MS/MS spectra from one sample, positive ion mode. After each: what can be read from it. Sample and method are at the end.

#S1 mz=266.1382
[55.055,62] "C4H7+"
[72.081,946] "C4H10N+ loss of C10H10O4"
[90.108,46]
[118.086,253] "C5H12NO2+ loss of C9H8O2"
[120.081,211] "C8H10N+ loss of C6H10O4"
[166.086,99] "C9H12NO2+ loss of C5H8O2"
[220.133,1000] "C13H18NO2+ loss of CH2O2"
[266.137,166] "precursor"
Call: Ion formula C14H20NO4+; adduct and structure open. Likely class: Carboxylic acids and derivatives. Eluted at 741 s.

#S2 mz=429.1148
[119.010,167] "C5H4NaO2+"
[137.021,194] "C5H6NaO3+"
[163.000,115] "C6H4NaO4+"
[181.011,122] "C6H6NaO5+"
[253.084,258] "C14H14NaO3+ loss of C6H8O6"
[253.139,42]
[253.175,115]
[331.094,470]
[349.104,729] "C19H18NaO5+ loss of CH4O4"
[393.093,159]
[411.105,1000] "C20H20NaO8+ loss of H2O"
[429.115,657] "precursor"
Call: Likely formula C20H22O9 ([M+Na]+, ion C20H22NaO9+). Eluted at 739 s.
Structure candidates for C20H22O9 [M+Na]+, most likely first: COc1ccc2cc(C(C)C(=O)OC3C(O)OC(C(=O)O)C(O)C3O)ccc2c1, p=0.17; Naproxen Glucuronide, COc1ccc2cc(C(C)C(=O)OC3OC(C(=O)O)C(O)C(O)C3O)ccc2c1, p=0.09; COc1ccc2cc(C(C)C(=O)OC3C(O)C(O)OC(C(=O)O)C3O)ccc2c1, p=0.07; COc1ccc2cc(C(C)C(=O)OC3C(C(=O)O)OC(O)C(O)C3O)ccc2c1, p=0.04; something else, p=0.63

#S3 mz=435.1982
[181.011,83] "C6H6NaO5+"
[199.021,1000] "C6H8NaO6+"
[259.131,82] "C14H20NaO3+ loss of C7H12O5"
[259.167,572] "C15H24NaO2+ loss of C6H8O6"
[277.177,88] "C15H26NaO3+ loss of C6H6O5"
[435.196,167] "precursor"
Call: Likely formula C21H32O8 ([M+Na]+, ion C21H32NaO8+). Eluted at 739 s.

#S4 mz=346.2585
[60.081,83] "C3H10N+"
[85.028,396] "C4H5O2+"
[145.050,140] "C6H9O4+"
[149.132,21] "C11H17+ loss of C7H19NO5"
[167.143,43] "C11H19O+ loss of C7H17NO4"
[269.174,57] "C15H25O4+ loss of C3H11NO"
[287.186,16] "C15H27O5+ loss of C3H9N"
[346.258,1000] "precursor"
Call: acylcarnitine; CAR 11:0;O; C18H35NO5; [M+H]+. The places of the oxygens and of any double bond are not determined. Eluted at 741 s.

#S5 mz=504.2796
[56.031,50]
[85.028,738] "C4H5O2+"
[97.028,34] "C5H5O2+"
[167.143,54] "C11H19O+"
[227.070,86] "C14H11O3+"
[243.050,40] "C10H11O7+"
[261.061,40] "C10H13O8+"
[269.175,205] "C15H25O4+"
[328.155,43]
[328.191,60]
[328.248,131] "C18H34NO4+ loss of C6H8O6"
[486.268,57] "C24H40NO9+ loss of H2O"
[504.280,1000] "precursor"
Call: Tentative composition C24H42NO10+. Eluted at 742 s.

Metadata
Sample origin: Homo sapiens
Treatment: smokers
Method: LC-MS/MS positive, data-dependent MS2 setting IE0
Material: urine
Study: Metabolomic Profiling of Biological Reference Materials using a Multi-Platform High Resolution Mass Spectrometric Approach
Tags: Metabolomics, Biofluid
MassIVE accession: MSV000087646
